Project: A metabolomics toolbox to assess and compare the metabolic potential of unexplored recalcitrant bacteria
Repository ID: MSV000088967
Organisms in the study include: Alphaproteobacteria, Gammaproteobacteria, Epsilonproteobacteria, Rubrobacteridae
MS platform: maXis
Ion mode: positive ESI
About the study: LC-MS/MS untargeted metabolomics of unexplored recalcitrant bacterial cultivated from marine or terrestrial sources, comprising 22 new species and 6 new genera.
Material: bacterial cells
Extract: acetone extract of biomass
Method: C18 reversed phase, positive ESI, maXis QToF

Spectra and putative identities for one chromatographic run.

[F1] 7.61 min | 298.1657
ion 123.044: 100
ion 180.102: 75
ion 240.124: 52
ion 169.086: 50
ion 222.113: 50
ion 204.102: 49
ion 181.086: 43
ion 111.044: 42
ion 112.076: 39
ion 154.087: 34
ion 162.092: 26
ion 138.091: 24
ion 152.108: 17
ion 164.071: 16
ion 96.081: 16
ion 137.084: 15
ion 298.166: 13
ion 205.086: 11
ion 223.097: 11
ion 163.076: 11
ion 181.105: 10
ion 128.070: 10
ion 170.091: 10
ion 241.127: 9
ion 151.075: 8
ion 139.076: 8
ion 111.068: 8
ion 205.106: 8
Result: The ion is C15H24NO5+. Estimated probability 0.96.
Assigned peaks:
- 96.081 C6H10N+
- 111.044 C6H7O2+
- 112.076 C6H10NO+
- 123.044 C7H7O2+
- 128.070 C6H10NO2+
- 137.084 C8H11NO+•
- 138.091 C8H12NO+
- 139.076 C8H11O2+
- 151.075 C9H11O2+
- 152.108 C9H14NO+
- 154.087 C8H12NO2+
- 162.092 C10H12NO+
- 163.076 C10H11O2+
- 164.071 C9H10NO2+
- 169.086 C9H13O3+
- 180.102 C10H14NO2+
- 181.086 C10H13O3+
- 204.102 C12H14NO2+
- 205.086 C12H13O3+
- 222.113 C12H16NO3+
- 223.097 C12H15O4+
- 240.124 C12H18NO4+
- 298.166 C15H24NO5+ precursor

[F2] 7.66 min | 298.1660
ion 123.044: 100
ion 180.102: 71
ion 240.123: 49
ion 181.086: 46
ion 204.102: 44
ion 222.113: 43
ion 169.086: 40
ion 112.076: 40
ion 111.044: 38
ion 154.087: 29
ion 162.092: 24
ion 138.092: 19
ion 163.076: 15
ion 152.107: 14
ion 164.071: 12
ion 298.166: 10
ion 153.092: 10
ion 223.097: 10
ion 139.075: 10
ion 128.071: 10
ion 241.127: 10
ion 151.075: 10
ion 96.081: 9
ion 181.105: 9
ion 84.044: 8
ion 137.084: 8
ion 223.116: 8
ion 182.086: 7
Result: The ion is C15H24NO5+. Estimated probability 0.96.
Assigned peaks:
- 84.044 C4H6NO+
- 96.081 C6H10N+
- 111.044 C6H7O2+
- 112.076 C6H10NO+
- 123.044 C7H7O2+
- 128.071 C6H10NO2+
- 138.092 C8H12NO+
- 139.075 C8H11O2+
- 151.075 C9H11O2+
- 152.107 C9H14NO+
- 153.092 C9H13O2+
- 154.087 C8H12NO2+
- 162.092 C10H12NO+
- 163.076 C10H11O2+
- 164.071 C9H10NO2+
- 169.086 C9H13O3+
- 180.102 C10H14NO2+
- 181.086 C10H13O3+
- 204.102 C12H14NO2+
- 222.113 C12H16NO3+
- 223.097 C12H15O4+
- 240.123 C12H18NO4+
- 298.166 C15H24NO5+ precursor

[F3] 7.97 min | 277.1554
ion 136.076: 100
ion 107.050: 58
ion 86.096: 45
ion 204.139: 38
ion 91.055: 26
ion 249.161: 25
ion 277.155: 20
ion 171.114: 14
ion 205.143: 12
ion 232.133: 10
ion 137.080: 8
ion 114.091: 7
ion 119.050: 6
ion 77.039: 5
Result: [M+H]+ of Cyclo(Tyr-Leu) (C15H20N2O3); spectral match. CC(C)CC1NC(=O)C(Cc2ccc(O)cc2)NC1=O A positional isomer or stereoisomer could give the same spectrum.
Assigned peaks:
- 86.096 C5H12N+
- 91.055 C7H7+
- 107.050 C7H7O+
- 119.050 C8H7O+
- 136.076 C8H10NO+
- 171.114 C8H15N2O2+
- 204.139 C13H18NO+
- 232.133 C14H18NO2+
- 249.161 C14H21N2O2+
- 277.155 C15H21N2O3+ precursor

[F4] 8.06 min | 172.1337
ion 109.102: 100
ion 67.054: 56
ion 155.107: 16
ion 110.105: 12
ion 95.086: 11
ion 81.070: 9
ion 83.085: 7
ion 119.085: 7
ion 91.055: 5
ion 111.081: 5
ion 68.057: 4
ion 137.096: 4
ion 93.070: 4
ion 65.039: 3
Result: The ion is C9H18NO2+. Estimated probability 1.00.
Assigned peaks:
- 67.054 C5H7+
- 81.070 C6H9+
- 83.085 C6H11+
- 91.055 C7H7+
- 95.086 C7H11+
- 109.102 C8H13+
- 111.081 C7H11O+
- 119.085 C9H11+
- 155.107 C9H15O2+

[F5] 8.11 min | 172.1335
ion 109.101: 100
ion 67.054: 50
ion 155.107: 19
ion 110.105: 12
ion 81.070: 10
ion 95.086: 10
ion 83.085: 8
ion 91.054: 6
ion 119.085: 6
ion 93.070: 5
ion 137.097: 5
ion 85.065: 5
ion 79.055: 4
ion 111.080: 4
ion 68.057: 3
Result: The ion is C9H18NO2+. Estimated probability 1.00.
Assigned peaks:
- 67.054 C5H7+
- 81.070 C6H9+
- 83.085 C6H11+
- 85.065 C5H9O+
- 91.054 C7H7+
- 93.070 C7H9+
- 95.086 C7H11+
- 109.101 C8H13+
- 119.085 C9H11+
- 137.097 C9H13O+
- 155.107 C9H15O2+

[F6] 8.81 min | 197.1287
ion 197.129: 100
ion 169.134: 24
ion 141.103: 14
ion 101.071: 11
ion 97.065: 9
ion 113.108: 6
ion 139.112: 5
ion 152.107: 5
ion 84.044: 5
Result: The ion is C10H17N2O2+. Estimated probability 0.98.
Assigned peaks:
- 84.044 C4H6NO+
- 97.065 C6H9O+
- 101.071 C4H9N2O+
- 113.108 C6H13N2+
- 139.112 C9H15O+
- 141.103 C7H13N2O+
- 152.107 C9H14NO+
- 169.134 C9H17N2O+
- 197.129 C10H17N2O2+ precursor

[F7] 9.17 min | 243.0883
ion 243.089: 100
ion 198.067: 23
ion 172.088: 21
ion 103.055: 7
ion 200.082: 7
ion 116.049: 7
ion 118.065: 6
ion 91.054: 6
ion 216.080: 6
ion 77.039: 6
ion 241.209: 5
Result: C12H10N4O2, seen as [M+H]+; assigned to lumichrome, Cc1cc2nc3[nH]c(=O)[nH]c(=O)c3nc2cc1C. Estimated probability 0.91.
Possible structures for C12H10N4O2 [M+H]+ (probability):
- lumichrome, Cc1cc2nc3[nH]c(=O)[nH]c(=O)c3nc2cc1C: 0.91
- not listed: 0.09
Assigned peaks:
- 77.039 C6H5+ phenyl
- 91.054 C7H7+
- 103.055 C8H7+
- 116.049 C8H6N+
- 118.065 C8H8N+
- 172.088 C10H10N3+
- 198.067 C11H8N3O+
- 200.082 C11H10N3O+
- 243.089 C12H11N4O2+ precursor

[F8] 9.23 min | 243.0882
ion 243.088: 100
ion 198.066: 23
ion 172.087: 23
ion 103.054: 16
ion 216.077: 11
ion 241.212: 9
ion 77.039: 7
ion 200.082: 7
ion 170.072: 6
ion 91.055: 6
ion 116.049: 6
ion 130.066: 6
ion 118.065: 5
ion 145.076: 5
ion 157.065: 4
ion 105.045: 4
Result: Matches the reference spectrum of lumichrome. Formula C12H10N4O2, ion [M+H]+, structure n1c2cc(C)c(C)cc2nc2c(=O)[nH]c(=O)[nH]c12. Belongs to Organoheterocyclic compounds / Pteridines and derivatives.
Assigned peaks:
- 91.055 C7H7+
- 103.054 C8H7+
- 116.049 C8H6N+
- 118.065 C8H8N+
- 130.066 C9H8N+
- 145.076 C9H9N2+
- 170.072 C10H8N3+
- 172.087 C10H10N3+
- 198.066 C11H8N3O+
- 200.082 C11H10N3O+
- 216.077 C11H10N3O2+
- 243.088 C12H11N4O2+ precursor

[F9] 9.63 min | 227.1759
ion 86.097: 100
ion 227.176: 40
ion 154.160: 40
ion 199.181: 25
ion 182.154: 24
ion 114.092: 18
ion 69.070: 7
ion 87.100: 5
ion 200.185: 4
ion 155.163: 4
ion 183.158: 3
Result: The ion is C12H23N2O2+. Class: Carboxylic acids and derivatives. Estimated probability 1.00.
Assigned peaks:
- 69.070 C5H9+
- 86.097 C5H12N+
- 114.092 C6H12NO+
- 154.160 C10H20N+
- 182.154 C11H20NO+
- 199.181 C11H23N2O+
- 227.176 C12H23N2O2+ precursor

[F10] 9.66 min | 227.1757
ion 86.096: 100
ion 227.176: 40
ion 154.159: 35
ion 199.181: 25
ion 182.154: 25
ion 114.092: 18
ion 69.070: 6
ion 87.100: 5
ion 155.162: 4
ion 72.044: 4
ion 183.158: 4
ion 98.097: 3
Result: The ion is C12H23N2O2+. Class: Carboxylic acids and derivatives. Estimated probability 1.00.
Assigned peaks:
- 69.070 C5H9+
- 72.044 C3H6NO+
- 86.096 C5H12N+
- 114.092 C6H12NO+
- 154.159 C10H20N+
- 182.154 C11H20NO+
- 199.181 C11H23N2O+
- 227.176 C12H23N2O2+ precursor

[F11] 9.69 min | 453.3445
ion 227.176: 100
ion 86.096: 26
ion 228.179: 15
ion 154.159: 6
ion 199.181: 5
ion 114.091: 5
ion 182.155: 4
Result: The ion is C24H45N4O4+. Class: Carboxylic acids and derivatives. Estimated probability 1.00.
Assigned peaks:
- 86.096 C5H12N+
- 114.091 C6H12NO+
- 154.159 C10H20N+
- 182.155 C11H20NO+
- 199.181 C11H23N2O+
- 227.176 C12H23N2O2+

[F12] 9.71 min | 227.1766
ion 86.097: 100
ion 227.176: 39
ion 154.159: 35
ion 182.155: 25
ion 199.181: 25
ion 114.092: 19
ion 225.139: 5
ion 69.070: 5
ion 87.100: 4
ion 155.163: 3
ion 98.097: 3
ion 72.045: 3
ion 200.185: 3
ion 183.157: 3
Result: The ion is C12H23N2O2+. Class: Carboxylic acids and derivatives. Estimated probability 1.00.
Assigned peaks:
- 69.070 C5H9+
- 86.097 C5H12N+
- 114.092 C6H12NO+
- 154.159 C10H20N+
- 182.155 C11H20NO+
- 199.181 C11H23N2O+
- 227.176 C12H23N2O2+ precursor

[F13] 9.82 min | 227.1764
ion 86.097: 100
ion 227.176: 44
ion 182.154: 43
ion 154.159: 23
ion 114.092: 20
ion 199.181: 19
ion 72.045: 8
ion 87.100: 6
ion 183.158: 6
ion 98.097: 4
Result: The ion is C12H23N2O2+. Class: Carboxylic acids and derivatives. Estimated probability 1.00.
Assigned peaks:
- 72.045 C3H6NO+
- 86.097 C5H12N+
- 98.097 C6H12N+
- 114.092 C6H12NO+
- 154.159 C10H20N+
- 182.154 C11H20NO+
- 199.181 C11H23N2O+
- 227.176 C12H23N2O2+ precursor

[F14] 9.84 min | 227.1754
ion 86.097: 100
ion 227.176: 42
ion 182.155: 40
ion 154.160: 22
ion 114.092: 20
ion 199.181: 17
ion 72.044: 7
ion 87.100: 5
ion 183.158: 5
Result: The ion is C12H23N2O2+. Class: Carboxylic acids and derivatives. Estimated probability 1.00.
Assigned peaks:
- 72.044 C3H6NO+
- 86.097 C5H12N+
- 114.092 C6H12NO+
- 154.160 C10H20N+
- 182.155 C11H20NO+
- 199.181 C11H23N2O+
- 227.176 C12H23N2O2+ precursor

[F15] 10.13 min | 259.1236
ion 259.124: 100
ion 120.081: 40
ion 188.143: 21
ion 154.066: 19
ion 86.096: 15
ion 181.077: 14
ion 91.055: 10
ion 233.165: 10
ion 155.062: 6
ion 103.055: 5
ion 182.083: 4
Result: Ion C18H15N2+, likely [M+H]+ of C18H14N2; structure open. Estimated probability 0.98.
Possible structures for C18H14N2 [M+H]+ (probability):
- 1-benzyl-9H-pyrido[3,4-b]indole, c1ccc(Cc2nccc3c2[nH]c2ccccc23)cc1: 0.15
- Marinoquinoline C, c1ccc(Cc2nc3ccccc3c3cc[nH]c23)cc1: 0.09
- not listed: 0.76
Assigned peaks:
- 91.055 C7H7+
- 103.055 C8H7+
- 120.081 C8H10N+
- 154.066 C11H8N+
- 181.077 C12H9N2+
- 259.124 C18H15N2+ precursor

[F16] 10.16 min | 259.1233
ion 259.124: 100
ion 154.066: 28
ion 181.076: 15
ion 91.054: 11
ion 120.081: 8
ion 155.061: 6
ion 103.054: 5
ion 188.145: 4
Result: Ion C18H15N2+, likely [M+H]+ of C18H14N2; structure open. Estimated probability 0.96.
Possible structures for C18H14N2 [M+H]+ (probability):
- 1-benzyl-9H-pyrido[3,4-b]indole, c1ccc(Cc2nccc3c2[nH]c2ccccc23)cc1: 0.10
- Marinoquinoline C, c1ccc(Cc2nc3ccccc3c3cc[nH]c23)cc1: 0.03
- not listed: 0.87
Assigned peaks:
- 91.054 C7H7+
- 103.054 C8H7+
- 120.081 C8H10N+
- 154.066 C11H8N+
- 155.061 C10H7N2+
- 181.076 C12H9N2+
- 259.124 C18H15N2+ precursor

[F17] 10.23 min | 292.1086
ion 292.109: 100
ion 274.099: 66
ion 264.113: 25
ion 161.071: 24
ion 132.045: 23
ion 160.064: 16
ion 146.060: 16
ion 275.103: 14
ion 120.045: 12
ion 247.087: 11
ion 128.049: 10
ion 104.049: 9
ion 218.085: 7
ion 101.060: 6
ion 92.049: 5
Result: Ion C17H14N3O2+, likely [M+H]+ of C17H13N3O2; structure open. Class: Diazanaphthalenes. Estimated probability 0.96.
Possible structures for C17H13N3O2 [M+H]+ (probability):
- O=C1Nc2ccccc2C1Cc1nc2ccccc2c(=O)[nH]1 (in silico): 0.16
- O=c1c2ccccc2nc2n1C1Nc3ccccc3C1(O)C2: 0.05
- not listed: 0.79
Assigned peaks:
- 92.049 C6H6N+
- 104.049 C7H6N+
- 120.045 C7H6NO+
- 128.049 C9H6N+
- 132.045 C8H6NO+
- 146.060 C9H8NO+
- 160.064 C9H8N2O+•
- 161.071 C9H9N2O+
- 218.085 C15H10N2+•
- 247.087 C16H11N2O+
- 264.113 C16H14N3O+
- 274.099 C17H12N3O+
- 292.109 C17H14N3O2+ precursor

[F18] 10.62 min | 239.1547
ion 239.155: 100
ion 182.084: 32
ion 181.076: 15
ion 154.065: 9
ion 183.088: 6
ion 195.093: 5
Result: The ion is C16H19N2+. Estimated probability 1.00.
Assigned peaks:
- 154.065 C11H8N+
- 181.076 C12H9N2+
- 182.084 C12H10N2+•
- 195.093 C13H11N2+
- 239.155 C16H19N2+ precursor

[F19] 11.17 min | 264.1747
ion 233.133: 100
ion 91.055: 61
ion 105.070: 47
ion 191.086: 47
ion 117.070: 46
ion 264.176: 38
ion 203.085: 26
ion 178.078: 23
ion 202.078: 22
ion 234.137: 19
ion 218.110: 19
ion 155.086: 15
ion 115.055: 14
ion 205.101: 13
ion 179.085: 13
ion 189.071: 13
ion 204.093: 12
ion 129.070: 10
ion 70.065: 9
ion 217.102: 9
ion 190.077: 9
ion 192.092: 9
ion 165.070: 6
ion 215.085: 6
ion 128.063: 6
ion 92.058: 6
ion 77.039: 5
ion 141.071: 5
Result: The ion is C19H22N+. Class: Dibenzocycloheptenes. Estimated probability 1.00.
Assigned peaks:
- 70.065 C4H8N+
- 77.039 C6H5+
- 91.055 C7H7+
- 105.070 C8H9+
- 115.055 C9H7+
- 117.070 C9H9+
- 129.070 C10H9+
- 141.071 C11H9+
- 155.086 C12H11+
- 165.070 C13H9+
- 178.078 C14H10+•
- 191.086 C15H11+
- 205.101 C16H13+
- 218.110 C17H14+•
- 233.133 C18H17+
- 264.176 C19H22N+ precursor

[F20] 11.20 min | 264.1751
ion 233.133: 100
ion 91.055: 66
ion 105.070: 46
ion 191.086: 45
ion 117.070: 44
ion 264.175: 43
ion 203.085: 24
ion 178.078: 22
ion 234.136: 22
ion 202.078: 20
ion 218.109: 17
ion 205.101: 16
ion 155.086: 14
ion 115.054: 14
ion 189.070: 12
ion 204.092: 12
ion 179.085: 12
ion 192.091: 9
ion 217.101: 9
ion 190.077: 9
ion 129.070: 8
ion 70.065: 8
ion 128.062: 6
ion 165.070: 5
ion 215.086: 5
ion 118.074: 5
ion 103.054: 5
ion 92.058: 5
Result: The ion is C19H22N+. Class: Dibenzocycloheptenes. Estimated probability 1.00.
Assigned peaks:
- 70.065 C4H8N+
- 91.055 C7H7+
- 103.054 C8H7+
- 105.070 C8H9+
- 115.054 C9H7+
- 117.070 C9H9+
- 129.070 C10H9+
- 155.086 C12H11+
- 165.070 C13H9+
- 178.078 C14H10+•
- 191.086 C15H11+
- 205.101 C16H13+
- 218.109 C17H14+•
- 233.133 C18H17+
- 264.175 C19H22N+ precursor

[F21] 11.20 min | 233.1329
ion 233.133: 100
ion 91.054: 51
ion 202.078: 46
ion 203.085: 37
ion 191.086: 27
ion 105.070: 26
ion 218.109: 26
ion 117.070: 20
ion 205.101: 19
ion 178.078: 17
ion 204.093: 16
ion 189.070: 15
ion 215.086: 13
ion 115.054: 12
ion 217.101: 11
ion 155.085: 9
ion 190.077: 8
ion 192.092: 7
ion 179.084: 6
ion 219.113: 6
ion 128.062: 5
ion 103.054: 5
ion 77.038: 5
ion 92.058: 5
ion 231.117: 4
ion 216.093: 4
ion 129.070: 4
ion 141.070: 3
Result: The ion is C18H17+. Estimated probability 1.00.
Assigned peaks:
- 77.038 C6H5+
- 91.054 C7H7+
- 103.054 C8H7+
- 105.070 C8H9+
- 115.054 C9H7+
- 117.070 C9H9+
- 128.062 C10H8+•
- 129.070 C10H9+
- 141.070 C11H9+
- 155.085 C12H11+
- 178.078 C14H10+•
- 189.070 C15H9+
- 191.086 C15H11+
- 205.101 C16H13+
- 217.101 C17H13+
- 218.109 C17H14+•
- 233.133 C18H17+ precursor

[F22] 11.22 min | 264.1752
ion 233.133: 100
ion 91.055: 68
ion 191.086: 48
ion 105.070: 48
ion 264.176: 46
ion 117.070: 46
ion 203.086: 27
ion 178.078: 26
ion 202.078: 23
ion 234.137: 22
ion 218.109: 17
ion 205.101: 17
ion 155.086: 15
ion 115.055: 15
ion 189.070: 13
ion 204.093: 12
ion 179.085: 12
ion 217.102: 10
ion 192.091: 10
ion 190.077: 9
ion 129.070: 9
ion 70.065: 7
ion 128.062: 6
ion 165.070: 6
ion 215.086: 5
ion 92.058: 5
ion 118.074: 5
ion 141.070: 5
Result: The ion is C19H22N+. Estimated probability 1.00.
Assigned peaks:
- 70.065 C4H8N+
- 91.055 C7H7+
- 105.070 C8H9+
- 115.055 C9H7+
- 117.070 C9H9+
- 129.070 C10H9+
- 141.070 C11H9+
- 155.086 C12H11+
- 165.070 C13H9+
- 178.078 C14H10+•
- 191.086 C15H11+
- 205.101 C16H13+
- 218.109 C17H14+•
- 233.133 C18H17+
- 264.176 C19H22N+ precursor
